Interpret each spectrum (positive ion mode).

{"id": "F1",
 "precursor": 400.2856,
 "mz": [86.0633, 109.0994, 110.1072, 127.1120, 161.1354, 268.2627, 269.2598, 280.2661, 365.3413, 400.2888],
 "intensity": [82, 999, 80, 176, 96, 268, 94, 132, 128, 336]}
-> Not annotated. tR 7.8 min.

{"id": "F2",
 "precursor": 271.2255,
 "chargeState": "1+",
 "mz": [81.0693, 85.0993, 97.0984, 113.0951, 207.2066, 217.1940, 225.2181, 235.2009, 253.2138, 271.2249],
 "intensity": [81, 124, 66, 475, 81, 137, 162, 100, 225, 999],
 "assignment": ["C6H9+", "C6H13+", "", "C7H13O+", "", "C16H25+ (loss of 3 H2O)", "", "", "C16H29O2+ (loss of H2O)", "C16H31O3+ (precursor)"]}
-> Ion C16H31O3+, likely [M+H]+ of C16H30O3; structure open. (p = 0.90). tR 6.0 min.
Candidates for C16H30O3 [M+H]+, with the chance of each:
  10-keto palmitic acid, CCCCCCC(=O)CCCCCCCCC(=O)O, p=0.26
  something else, p=0.74

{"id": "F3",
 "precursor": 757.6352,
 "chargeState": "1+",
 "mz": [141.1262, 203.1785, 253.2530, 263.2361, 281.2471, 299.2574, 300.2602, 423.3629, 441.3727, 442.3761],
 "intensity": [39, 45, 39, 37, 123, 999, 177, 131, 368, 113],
 "assignment": ["", "C15H23+", "", "", "C18H33O2+", "C18H35O3+", "", "C30H47O+", "C30H49O2+", ""]}
-> Composition C48H85O6+; not identified further. (p = 0.92). tR 6.7 min.

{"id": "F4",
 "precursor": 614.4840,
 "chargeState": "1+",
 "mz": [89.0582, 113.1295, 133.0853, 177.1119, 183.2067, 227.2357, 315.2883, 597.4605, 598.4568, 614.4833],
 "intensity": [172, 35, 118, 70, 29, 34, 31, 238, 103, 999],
 "assignment": ["C4H9O2+", "", "C6H13O3+", "C8H17O4+", "", "C15H31O+", "C19H39O3+", "C31H65O10+ (loss of NH3)", "C30H64NO10+ (loss of CH4)", "C31H68NO10+ (precursor)"]}
-> Composition C31H68NO10+; not identified further. (p = 0.98). tR 6.9 min.

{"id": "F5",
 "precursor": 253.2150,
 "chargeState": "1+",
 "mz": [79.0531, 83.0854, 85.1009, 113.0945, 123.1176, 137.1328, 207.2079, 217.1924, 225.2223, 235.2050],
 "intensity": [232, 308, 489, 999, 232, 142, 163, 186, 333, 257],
 "assignment": ["C6H7+", "C6H11+", "C6H13+", "C7H13O+", "C9H15+", "C10H17+", "", "C16H25+ (loss of 2 H2O)", "C15H29O+ (loss of CO)", "C16H27O+ (loss of H2O)"]}
-> Best ion formula, uncertain: C16H29O2+. (p = 0.88) May be an in-source fragment of F2. tR 6.0 min.

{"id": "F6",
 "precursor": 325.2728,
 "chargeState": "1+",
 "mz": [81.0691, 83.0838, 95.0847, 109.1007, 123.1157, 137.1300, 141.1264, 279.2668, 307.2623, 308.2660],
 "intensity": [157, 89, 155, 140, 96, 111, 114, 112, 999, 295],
 "assignment": ["C6H9+", "C6H11+", "C7H11+", "C8H13+", "C9H15+", "", "C9H17O+", "C19H35O+ (loss of CH2O2)", "C20H35O2+ (loss of H2O)", ""]}
-> Ion C20H37O3+, likely [M+H]+ of C20H36O3; structure open. (p = 0.75). tR 6.9 min.

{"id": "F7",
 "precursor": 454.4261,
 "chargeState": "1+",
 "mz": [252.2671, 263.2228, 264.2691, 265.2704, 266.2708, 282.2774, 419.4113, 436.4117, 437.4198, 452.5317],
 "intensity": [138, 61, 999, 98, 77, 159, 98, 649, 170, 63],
 "assignment": ["C17H34N+", "", "C18H34N+", "", "", "C18H36NO+", "", "C28H54NO2+ (loss of H2O)", "", ""]}
-> [M+H]+ of Cer 28:1;O2, C28H55NO3 (rule-based lipid annotation). tR 8.3 min.

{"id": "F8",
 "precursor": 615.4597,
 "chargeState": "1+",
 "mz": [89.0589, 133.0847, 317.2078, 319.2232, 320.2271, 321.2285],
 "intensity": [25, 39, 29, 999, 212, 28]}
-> Composition C36H64NaO6+; not identified further. (p = 0.96). tR 6.3 min.

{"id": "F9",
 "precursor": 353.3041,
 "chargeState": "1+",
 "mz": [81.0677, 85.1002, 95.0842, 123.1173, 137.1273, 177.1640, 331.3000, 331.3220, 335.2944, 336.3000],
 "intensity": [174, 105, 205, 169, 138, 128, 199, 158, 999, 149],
 "assignment": ["", "C6H13+", "C7H11+", "C9H15+", "", "C13H21+", "", "", "C22H39O2+ (loss of H2O)", ""]}
-> Composition C22H41O3+; not identified further. (p = 0.95). tR 7.4 min.

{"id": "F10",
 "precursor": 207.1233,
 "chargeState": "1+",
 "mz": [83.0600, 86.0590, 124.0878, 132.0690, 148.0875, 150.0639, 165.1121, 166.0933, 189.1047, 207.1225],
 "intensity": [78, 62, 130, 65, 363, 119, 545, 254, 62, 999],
 "assignment": ["C4H7N2+", "C4H8NO+", "C6H10N3+ (loss of C4H5NO)", "", "C8H10N3+ (loss of C2H5NO)", "", "C8H13N4+ (loss of C2H2O)", "", "", "C10H15N4O+ (precursor)"]}
-> Composition C10H15N4O+; not identified further. (p = 0.92). tR 9.1 min.

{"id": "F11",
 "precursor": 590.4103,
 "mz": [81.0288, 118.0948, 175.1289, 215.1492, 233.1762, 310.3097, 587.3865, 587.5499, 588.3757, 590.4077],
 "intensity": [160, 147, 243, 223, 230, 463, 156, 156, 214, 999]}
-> Unassigned. tR 8.9 min.

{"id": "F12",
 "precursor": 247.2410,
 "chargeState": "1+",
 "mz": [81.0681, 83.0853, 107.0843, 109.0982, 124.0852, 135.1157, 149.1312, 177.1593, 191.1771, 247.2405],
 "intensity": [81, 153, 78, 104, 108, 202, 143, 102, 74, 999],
 "assignment": ["C6H9+", "C6H11+", "C8H11+", "", "", "C10H15+", "C11H17+ (loss of C7H14)", "", "C14H23+ (loss of C4H8)", "C18H31+ (precursor)"]}
-> Composition C18H31+; not identified further. (p = 1.00). tR 6.5 min.

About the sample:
Species: Homo sapiens
Mass spectrometer: maXis
Study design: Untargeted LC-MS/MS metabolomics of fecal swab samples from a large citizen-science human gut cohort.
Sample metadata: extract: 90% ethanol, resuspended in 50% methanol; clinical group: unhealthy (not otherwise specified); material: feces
Data set: AmericanGut3K dataset
Keywords: Fecal
